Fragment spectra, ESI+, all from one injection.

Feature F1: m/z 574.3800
ms2 = [(87.044, 100, "C4H7O2+"), (89.060, 30, "C4H9O2+"), (95.049, 6, "C6H7O+"), (113.060, 22, "C6H9O2+"), (117.091, 4, "C6H13O2+"), (131.070, 15, "C6H11O3+"), (133.086, 22, "C6H13O3+"), (139.075, 2), (157.086, 6, "C8H13O3+"), (175.097, 9, "C8H15O4+"), (177.112, 5, "C8H17O4+"), (219.123, 4, "C10H19O5+"), (439.266, 10), (574.386, 3, "C26H56NO12+ precursor")]
Assignment: Likely formula C26H52O12 ([M+NH4]+, ion C26H56NO12+). Eluted at 6.5 min.
Possible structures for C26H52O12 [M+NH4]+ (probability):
  CCCCOCCOCCOCCOCCOCCOCCOCCOCCOCCOCCOC(C)=O, p=11%
  not listed, p=89%

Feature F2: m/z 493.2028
ms2 = [(84.044, 4), (96.044, 3), (97.029, 1), (98.060, 4, "C5H8NO+"), (109.029, 2), (114.091, 1), (126.055, 22, "C6H8NO2+"), (127.039, 1), (138.055, 100, "C7H8NO2+"), (144.066, 18, "C6H10NO3+"), (168.066, 28, "C8H10NO3+"), (186.076, 28, "C8H12NO4+"), (204.087, 40, "C8H14NO5+"), (290.123, 2)]
Assignment: Composition C20H33N2O12+; not identified further. Class: Organooxygen compounds. Eluted at 2.7 min.

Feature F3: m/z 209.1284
ms2 = [(89.060, 25), (93.070, 2), (103.075, 38, "C5H11O2+ loss of C6H6N2"), (107.086, 2, "C8H11+ loss of C3H6N2O2"), (133.086, 8), (135.080, 2), (147.102, 2), (149.096, 2), (163.075, 2), (163.123, 15, "C10H15N2+ loss of CH2O2"), (164.107, 7, "C10H14NO+ loss of CH3NO"), (191.118, 55, "C11H15N2O+ loss of H2O"), (192.102, 4, "C11H14NO2+ loss of NH3"), (209.128, 100, "C11H17N2O2+ precursor")]
Assignment: Composition C11H17N2O2+; not identified further. Eluted at 2.9 min.

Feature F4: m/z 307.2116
ms2 = [(81.070, 12, "C6H9+"), (85.101, 17, "C6H13+"), (95.086, 12, "C7H11+"), (99.080, 10, "C6H11O+"), (111.044, 13, "C6H7O2+ loss of C9H24O4"), (113.096, 19, "C7H13O+ loss of C8H18O5"), (129.055, 10, "C6H9O3+ loss of C9H22O3"), (155.107, 9, "C9H15O2+ loss of C6H16O4"), (175.148, 9, "C13H19+ loss of C2H12O6"), (177.127, 17, "C12H17O+ loss of C3H14O5"), (193.159, 50, "C13H21O+ loss of C2H10O5"), (221.154, 100, "C14H21O2+ loss of CH10O4"), (239.164, 18, "C14H23O3+ loss of CH8O3"), (253.180, 12, "C15H25O3+ loss of 3 H2O")]
Assignment: Composition C15H31O6+; not identified further. This ion alone may not settle the call. Eluted at 5.9 min.

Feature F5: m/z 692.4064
ms2 = [(83.049, 7, "C5H7O+"), (87.044, 35, "C4H7O2+"), (89.060, 100, "C4H9O2+"), (95.049, 5, "C6H7O+"), (99.044, 29, "C5H7O2+"), (111.044, 14, "C6H7O2+"), (125.060, 8, "C7H9O2+"), (129.055, 5, "C6H9O3+"), (131.070, 7, "C6H11O3+"), (133.086, 60, "C6H13O3+"), (155.070, 18, "C8H11O3+"), (173.081, 6, "C8H13O4+"), (177.112, 11, "C8H17O4+"), (675.382, 5)]
Assignment: Likely formula C30H58O16 ([M+NH4]+, ion C30H62NO16+). Eluted at 4.8 min.

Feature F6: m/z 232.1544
ms2 = [(79.054, 2, "C6H7+ loss of C5H15NO4"), (81.070, 2, "C6H9+ loss of C5H13NO4"), (83.086, 4, "C6H11+ loss of C5H11NO4"), (88.039, 2), (90.055, 100, "C3H8NO2+ loss of C8H14O2"), (97.101, 20, "C7H13+ loss of C4H9NO4"), (107.086, 3, "C8H11+ loss of C3H11NO4"), (112.112, 2), (125.096, 13, "C8H13O+ loss of C3H9NO3"), (154.123, 6), (182.118, 3), (186.091, 6), (214.144, 13, "C11H20NO3+ loss of H2O"), (232.155, 2, "C11H22NO4+ precursor")]
Assignment: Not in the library, but it fragments like 3-hydroxy-C8-homoserine lactone (CCCCCC(O)CC(=O)NC1CCOC1=O) offset by -12.0000 = -C. Formula C11H21NO4, [M+H]+. The formula is firmer than the structure. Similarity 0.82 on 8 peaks. Eluted at 5.9 min.

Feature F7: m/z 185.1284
ms2 = [(93.070, 2), (97.065, 2), (98.060, 8, "C5H8NO+ loss of C4H9NO"), (100.076, 6, "C5H10NO+ loss of C4H7NO"), (107.086, 2), (109.065, 2), (121.065, 2), (125.060, 6, "C7H9O2+ loss of C2H8N2"), (125.107, 26, "C7H13N2+ loss of C2H4O2"), (126.091, 100, "C7H12NO+ loss of C2H5NO"), (139.076, 2), (143.118, 13, "C7H15N2O+ loss of C2H2O"), (167.118, 2), (185.128, 20, "C9H17N2O2+ precursor")]
Assignment: Composition C9H17N2O2+; not identified further. Eluted at 2.2 min.

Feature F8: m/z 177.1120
ms2 = [(89.060, 100, "C4H9O2+ loss of C4H8O2"), (95.024, 10), (103.039, 11, "C4H7O3+ loss of C4H10O"), (115.075, 11, "C6H11O2+ loss of C2H6O2"), (117.055, 21, "C5H9O3+ loss of C3H8O"), (128.951, 7), (131.086, 15), (133.086, 8, "C6H13O3+ loss of C2H4O"), (136.087, 47), (149.023, 16), (159.067, 8), (159.081, 7), (160.043, 7), (177.113, 18, "C8H17O4+ precursor")]
Assignment: Composition C8H17O4+; not identified further. Eluted at 2.6 min.

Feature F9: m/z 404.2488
ms2 = [(87.044, 100, "C4H7O2+"), (89.060, 16, "C4H9O2+"), (95.049, 4, "C6H7O+"), (113.060, 12, "C6H9O2+"), (117.091, 3), (131.070, 14, "C6H11O3+"), (133.086, 11, "C6H13O3+"), (157.086, 4), (175.097, 10, "C8H15O4+"), (219.123, 2), (323.112, 2), (351.107, 2), (351.201, 4), (369.118, 2)]
Assignment: Composition C16H38NO10+; not identified further. This ion alone may not settle the call. Eluted at 3.4 min.

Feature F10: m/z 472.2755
ms2 = [(83.049, 17, "C5H7O+"), (87.044, 55, "C4H7O2+"), (89.060, 100, "C4H9O2+"), (99.044, 54, "C5H7O2+"), (111.044, 37, "C6H7O2+"), (125.060, 15, "C7H9O2+"), (131.070, 12, "C6H11O3+"), (133.086, 59, "C6H13O3+"), (155.070, 27, "C8H11O3+"), (373.128, 10), (391.140, 9), (419.133, 10), (437.147, 12), (455.249, 54, "C20H39O11+ loss of NH3")]
Assignment: Likely formula C20H38O11 ([M+NH4]+, ion C20H42NO11+). Eluted at 3.9 min.
Possible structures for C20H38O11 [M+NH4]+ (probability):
  OCCOCCOCCOCCOC1COC2C(OCCOCCOCCO)COC12 (in silico), p=12%
  OCCOCCOCCOCCOC=COC=COCCOCCOCCOCCO (in silico), p=3%
  not listed, p=85%

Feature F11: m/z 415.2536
ms2 = [(87.044, 6, "C4H7O2+"), (89.060, 100, "C4H9O2+"), (107.070, 1), (131.070, 2), (133.086, 57, "C6H13O3+"), (177.112, 10, "C8H17O4+"), (415.257, 2, "C18H39O10+ precursor")]
Assignment: Composition C18H39O10+; not identified further. Class: Organooxygen compounds. Eluted at 3.9 min.

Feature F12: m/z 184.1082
ms2 = [(83.061, 18, "C4H7N2+ loss of C4H7NO2"), (97.076, 19, "C5H9N2+ loss of C3H5NO2"), (99.055, 16, "C4H7N2O+ loss of C4H7NO"), (113.071, 16, "C5H9N2O+ loss of C3H5NO"), (113.107, 29, "C6H13N2+ loss of C2HNO2"), (113.964, 16), (125.071, 19, "C6H9N2O+ loss of C2H5NO"), (127.086, 13, "C6H11N2O+ loss of C2H3NO"), (139.086, 17, "C7H11N2O+ loss of CH3NO"), (141.139, 15), (142.097, 15, "C6H12N3O+ loss of C2H2O"), (157.097, 13, "C7H13N2O2+ loss of HCN"), (166.098, 14, "C8H12N3O+ loss of H2O"), (184.108, 100, "C8H14N3O2+ precursor")]
Assignment: Composition C8H14N3O2+; not identified further. Eluted at 0.5 min.

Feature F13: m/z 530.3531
ms2 = [(87.044, 100, "C4H7O2+"), (89.060, 28, "C4H9O2+"), (95.049, 8, "C6H7O+"), (99.044, 5, "C5H7O2+"), (113.060, 18, "C6H9O2+"), (117.055, 5, "C5H9O3+"), (117.091, 4), (131.070, 21, "C6H11O3+"), (133.086, 16, "C6H13O3+"), (157.086, 5, "C8H13O3+"), (175.097, 7, "C8H15O4+"), (177.112, 5, "C8H17O4+"), (219.122, 10, "C10H19O5+"), (395.227, 13)]
Assignment: Likely formula C24H48O11 ([M+NH4]+, ion C24H52NO11+). Eluted at 6.4 min.

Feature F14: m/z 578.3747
ms2 = [(87.044, 26, "C4H7O2+"), (89.060, 100, "C4H9O2+"), (95.049, 1), (103.039, 2), (103.075, 3), (117.091, 2), (131.070, 7, "C6H11O3+"), (133.086, 58, "C6H13O3+"), (147.102, 2), (175.097, 4, "C8H15O4+"), (177.112, 13, "C8H17O4+"), (221.139, 2), (283.175, 1), (561.351, 2)]
Assignment: Likely formula C25H52O13 ([M+NH4]+, ion C25H56NO13+). Class: Organooxygen compounds. Eluted at 4.8 min.
Possible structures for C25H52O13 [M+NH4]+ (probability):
  COCCOCCOCCOCCOCCOCCOCCOCCOCCOCCOCCOCCO, p=30%
  CC(O)COCCOCCOCCOCCOCCOCCOCCOCCOCCOCCOCCO, p=13%
  OCCCOCCOCCOCCOCCOCCOCCOCCOCCOCCOCCOCCO (in silico), p=4%
  not listed, p=53%

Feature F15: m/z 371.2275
ms2 = [(87.044, 4, "C4H7O2+"), (89.060, 100, "C4H9O2+"), (131.070, 1), (133.086, 54, "C6H13O3+"), (177.112, 10, "C8H17O4+ loss of C8H18O5"), (283.175, 1), (327.202, 1), (371.231, 3, "C16H35O9+ precursor")]
Assignment: Composition C16H35O9+; not identified further. Class: Organooxygen compounds. Eluted at 3.6 min.

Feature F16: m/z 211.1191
ms2 = [(83.061, 27, "C4H7N2+ loss of C5H8N2O2"), (97.076, 23, "C5H9N2+ loss of C4H6N2O2"), (98.071, 16, "C4H8N3+ loss of C5H7NO2"), (99.055, 20, "C4H7N2O+ loss of C5H8N2O"), (110.071, 21, "C5H8N3+ loss of C4H7NO2"), (124.087, 17, "C6H10N3+ loss of C3H5NO2"), (125.071, 21, "C6H9N2O+ loss of C3H6N2O"), (126.066, 21, "C5H8N3O+ loss of C4H7NO"), (140.082, 26, "C6H10N3O+ loss of C3H5NO"), (152.082, 22, "C7H10N3O+ loss of C2H5NO"), (154.098, 28, "C7H12N3O+ loss of C2H3NO"), (166.097, 26, "C8H12N3O+ loss of CH3NO"), (182.091, 20), (211.119, 100, "C9H15N4O2+ precursor")]
Assignment: Ion formula probably C9H15N4O2+. This ion alone may not settle the call. Eluted at 0.5 min.

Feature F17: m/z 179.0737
ms2 = [(82.945, 9), (85.029, 23, "C4H5O2+ loss of C3H10OS"), (85.065, 12, "C5H9O+ loss of C2H6O2S"), (89.060, 17, "C4H9O2+ loss of C3H6OS"), (99.044, 15, "C5H7O2+ loss of C2H8OS"), (105.070, 9), (117.055, 100, "C5H9O3+ loss of C2H6S"), (119.085, 10), (122.097, 9), (133.065, 12), (133.101, 17), (137.998, 12), (161.096, 28), (162.091, 10)]
Assignment: Composition C7H15O3S+; not identified further. Eluted at 0.6 min.

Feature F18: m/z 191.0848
ms2 = [(78.037, 9, "C2H8NS+ loss of C5H7NO2"), (102.037, 18, "C4H8NS+ loss of C3H7NO2"), (103.021, 55, "C4H7OS+ loss of C3H8N2O"), (114.038, 16, "C5H8NS+ loss of C2H7NO2"), (114.055, 100, "C5H8NO2+ loss of C2H7NS"), (120.048, 60, "C4H10NOS+ loss of C3H5NO"), (131.064, 13, "C5H11N2S+ loss of C2H4O2"), (131.085, 7), (132.048, 18, "C5H10NOS+ loss of C2H5NO"), (138.009, 7), (145.101, 6), (149.074, 47, "C5H13N2OS+ loss of C2H2O"), (174.058, 14, "C7H12NO2S+ loss of NH3"), (191.085, 43, "C7H15N2O2S+ precursor")]
Assignment: Composition C7H15N2O2S+; not identified further. Eluted at 3.9 min.

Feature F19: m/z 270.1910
ms2 = [(87.044, 5, "C4H7O2+ loss of C7H21NO4"), (89.060, 100, "C4H9O2+ loss of C7H19NO4"), (103.075, 5, "C5H11O2+ loss of C6H17NO4"), (131.070, 3), (133.086, 32, "C6H13O3+ loss of C5H15NO3"), (147.102, 4, "C7H15O3+ loss of C4H13NO3"), (151.097, 4, "C6H15O4+ loss of C5H13NO2"), (167.027, 2), (177.112, 20, "C8H17O4+ loss of C3H11NO2"), (195.123, 5, "C8H19O5+ loss of C3H9NO"), (235.154, 4), (252.124, 3), (253.121, 2), (253.165, 35, "C11H25O6+ loss of NH3")]
Assignment: Likely formula C11H24O6 ([M+NH4]+, ion C11H28NO6+). Eluted at 3.2 min.
Possible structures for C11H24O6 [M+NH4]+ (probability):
  CC(CO)OCCOCCOCCOCCO (in silico), p=10%
  CC(O)COCCOCCOCCOCCO, p=10%
  2,5,8,11,14-Pentaoxahexadecan-16-ol, COCCOCCOCCOCCOCCO, p=7%
  not listed, p=73%

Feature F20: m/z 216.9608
ms2 = [(94.053, 4), (97.065, 2), (111.044, 2), (143.070, 3), (144.081, 2), (145.960, 2), (153.091, 2), (155.070, 3), (170.955, 8, "C5H4BrN2+ loss of CH2O2"), (172.971, 18, "C5H6BrN2+ loss of CO2"), (173.081, 2), (174.950, 2), (198.950, 65, "C6H4BrN2O+ loss of H2O"), (216.961, 100, "C6H6BrN2O2+ precursor")]
Assignment: Likely formula C6H5BrN2O2 ([M+H]+, ion C6H6BrN2O2+). Eluted at 3.4 min.
Possible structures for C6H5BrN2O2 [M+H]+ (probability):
  O=C(O)C=Cc1[nH]cnc1Br (in silico), p=18%
  not listed, p=82%

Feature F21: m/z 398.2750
ms2 = [(87.044, 100, "C4H7O2+"), (89.060, 5, "C4H9O2+"), (131.070, 6, "C6H11O3+"), (175.097, 42, "C8H15O4+"), (263.149, 15), (299.164, 5), (317.138, 7), (317.175, 5), (335.149, 8), (345.133, 6), (345.170, 7), (363.144, 15), (363.181, 7), (381.155, 10)]
Assignment: Likely formula C18H36O8 ([M+NH4]+, ion C18H40NO8+). Eluted at 5.9 min.

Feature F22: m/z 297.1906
ms2 = [(87.044, 9, "C4H7O2+"), (89.060, 100, "C4H9O2+"), (133.086, 58, "C6H13O3+ loss of C7H16O4"), (145.101, 7, "C11H13+ loss of C2H16O7"), (173.096, 8), (180.102, 13), (191.106, 8), (215.107, 7), (233.114, 8), (234.113, 10), (252.123, 7), (262.107, 8), (279.132, 26), (280.117, 20)]
Assignment: Likely formula C13H28O7 ([M+H]+, ion C13H29O7+). Eluted at 3.5 min.
Possible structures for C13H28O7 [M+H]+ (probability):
  hexaethylene glycol monomethyl ether, COCCOCCOCCOCCOCCOCCO, p=14%
  not listed, p=86%

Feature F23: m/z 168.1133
ms2 = [(83.061, 8, "C4H7N2+ loss of C4H7NO"), (97.076, 11, "C5H9N2+ loss of C3H5NO"), (98.071, 5, "C4H8N3+ loss of C4H6O"), (109.076, 9, "C6H9N2+ loss of C2H5NO"), (111.092, 5, "C6H11N2+ loss of C2H3NO"), (112.087, 5, "C5H10N3+ loss of C3H4O"), (113.071, 5, "C5H9N2O+ loss of C3H5N"), (123.092, 7, "C7H11N2+ loss of CH3NO"), (126.055, 9), (126.066, 7, "C5H8N3O+ loss of C3H6"), (141.066, 5), (141.102, 11, "C7H13N2O+ loss of HCN"), (150.102, 7, "C8H12N3+ loss of H2O"), (168.113, 100, "C8H14N3O+ precursor")]
Assignment: Composition C8H14N3O+; not identified further. Eluted at 0.5 min.

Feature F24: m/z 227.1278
ms2 = [(83.049, 36, "C5H7O+ loss of C7H12O3"), (93.070, 27, "C7H9+ loss of C5H10O4"), (95.086, 31, "C7H11+ loss of C5H8O4"), (111.044, 32, "C6H7O2+ loss of C6H12O2"), (121.101, 88, "C9H13+ loss of C3H6O4"), (131.086, 28, "C10H11+ loss of C2H8O4"), (137.133, 76), (149.096, 100, "C10H13O+ loss of C2H6O3"), (151.112, 77, "C10H15O+ loss of C2H4O3"), (167.107, 90, "C10H15O2+ loss of C2H4O2"), (177.091, 43, "C11H13O2+ loss of CH6O2"), (195.102, 75, "C11H15O3+ loss of CH4O"), (213.112, 41), (227.127, 30, "C12H19O4+ precursor")]
Assignment: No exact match. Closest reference: Methyl jasmonate, CCC=CCC1C(=O)CCC1CC(=O)OC ([M+H]+ 225.1485), shifted by +1.9793 (+O -CH2). So [M+H]+ of C12H18O4. The formula is firmer than the structure. Eluted at 6.6 min.

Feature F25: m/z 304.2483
ms2 = [(88.076, 44, "C4H10NO+"), (95.086, 5, "C7H11+"), (106.086, 100, "C4H12NO2+ loss of C12H22O2"), (153.091, 8, "C9H13O2+ loss of C7H21NO2"), (183.102, 5), (209.117, 5), (223.132, 8), (225.185, 11, "C14H25O2+ loss of C2H9NO2"), (237.112, 6), (251.128, 6), (255.123, 5), (269.139, 10), (286.148, 6), (286.238, 50, "C16H32NO3+ loss of H2O")]
Assignment: Likely formula C16H33NO4 ([M+H]+, ion C16H34NO4+). Class: Fatty Acyls. Eluted at 6.4 min.
Possible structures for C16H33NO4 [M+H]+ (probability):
  O=C(CCCCCCCCCCCO)N(CCO)CCO (in silico), p=11%
  O=C(CCCCCCCCCCCO)OCCNCCO (in silico), p=3%
  not listed, p=86%

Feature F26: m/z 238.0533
ms2 = [(101.060, 14, "C5H9O2+ loss of C6H3NOS"), (103.054, 15, "C8H7+ loss of C3H5NO3S"), (105.034, 23, "C7H5O+ loss of C4H7NO2S"), (121.065, 18, "C8H9O+ loss of C3H3NO2S"), (123.026, 14, "C7H7S+ loss of C4H5NO3"), (134.018, 14, "C8H6S+•"), (135.026, 59, "C8H7S+ loss of C3H5NO3"), (150.037, 50, "C8H8NS+ loss of C3H4O3"), (174.037, 73, "C10H8NS+ loss of CH2O2 + H2O"), (176.053, 100, "C10H10NS+ loss of CH2O3"), (176.070, 13, "C10H10NO2+ loss of CH2OS"), (194.063, 19, "C10H12NOS+ loss of CO2"), (220.043, 26, "C11H10NO2S+ loss of H2O"), (238.053, 55, "C11H12NO3S+ precursor")]
Assignment: Likely formula C11H11NO3S ([M+H]+, ion C11H12NO3S+). Eluted at 4.4 min.

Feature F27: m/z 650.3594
ms2 = [(87.044, 69, "C4H7O2+"), (89.060, 44, "C4H9O2+"), (103.039, 61, "C4H7O3+"), (103.075, 4, "C5H11O2+"), (117.055, 100, "C5H9O3+"), (117.091, 3), (131.070, 7, "C6H11O3+"), (133.086, 28, "C6H13O3+"), (147.065, 5, "C6H11O4+"), (161.081, 10, "C7H13O4+"), (175.097, 2), (177.112, 6, "C8H17O4+"), (207.123, 2), (235.117, 2)]
Assignment: Likely formula C27H52O16 ([M+NH4]+, ion C27H56NO16+). Class: Carboxylic acids and derivatives. Eluted at 5.4 min.
Possible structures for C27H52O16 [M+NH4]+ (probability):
  COC(=O)COCCOCCOCCOCCOCCOCCOCCOCCOCCOCCOCCOCC(=O)O, p=30%
  not listed, p=70%

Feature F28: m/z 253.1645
ms2 = [(87.044, 6, "C4H7O2+ loss of C7H18O4"), (89.060, 100, "C4H9O2+ loss of C7H16O4"), (103.075, 3, "C5H11O2+ loss of C6H14O4"), (107.070, 3, "C4H11O3+ loss of C7H14O3"), (124.076, 4), (133.086, 32, "C6H13O3+ loss of C5H12O3"), (151.097, 4, "C6H15O4+ loss of C5H10O2"), (177.112, 7, "C8H17O4+ loss of C3H8O2"), (195.123, 10, "C8H19O5+ loss of C3H6O"), (207.113, 3), (208.097, 3), (235.108, 6), (235.144, 4), (236.092, 3)]
Assignment: Level 3: related to the [M+H]+ ion of Tetraethyleneglycol monobutyl ether, CCCCOCCOCCOCCOCCO, with +O -CH2 (+1.9793 Da). That gives C11H24O6 ([M+H]+). The link is tentative. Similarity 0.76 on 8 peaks. Eluted at 3.2 min.

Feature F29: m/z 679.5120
ms2 = [(89.060, 6), (96.081, 16, "C6H10N+"), (113.107, 8, "C6H13N2+"), (114.091, 63, "C6H12NO+"), (209.165, 41, "C12H21N2O+"), (226.192, 13, "C12H24N3O+"), (228.160, 20, "C12H22NO3+"), (322.249, 25, "C18H32N3O2+"), (339.276, 7, "C18H35N4O2+"), (341.244, 8), (435.333, 13, "C24H43N4O3+"), (548.417, 10, "C30H54N5O4+ loss of C6H13NO2"), (661.502, 29, "C36H65N6O5+ loss of H2O"), (679.512, 100, "C36H67N6O6+ precursor")]
Assignment: Composition C36H67N6O6+; not identified further. Class: Lactams. Eluted at 5.2 min.

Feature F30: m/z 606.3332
ms2 = [(87.044, 30, "C4H7O2+"), (89.060, 38, "C4H9O2+"), (99.044, 2), (103.039, 58, "C4H7O3+"), (103.075, 4, "C5H11O2+"), (111.044, 2), (113.060, 2), (117.055, 100, "C5H9O3+"), (127.075, 4), (131.070, 4, "C6H11O3+"), (133.086, 23, "C6H13O3+"), (147.065, 6, "C6H11O4+"), (161.081, 10, "C7H13O4+"), (177.112, 5, "C8H17O4+")]
Assignment: Likely formula C25H48O15 ([M+NH4]+, ion C25H52NO15+). Eluted at 5.3 min.

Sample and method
Source given for the study: environmental samples
Mass spectrometer: Q Exactive
Study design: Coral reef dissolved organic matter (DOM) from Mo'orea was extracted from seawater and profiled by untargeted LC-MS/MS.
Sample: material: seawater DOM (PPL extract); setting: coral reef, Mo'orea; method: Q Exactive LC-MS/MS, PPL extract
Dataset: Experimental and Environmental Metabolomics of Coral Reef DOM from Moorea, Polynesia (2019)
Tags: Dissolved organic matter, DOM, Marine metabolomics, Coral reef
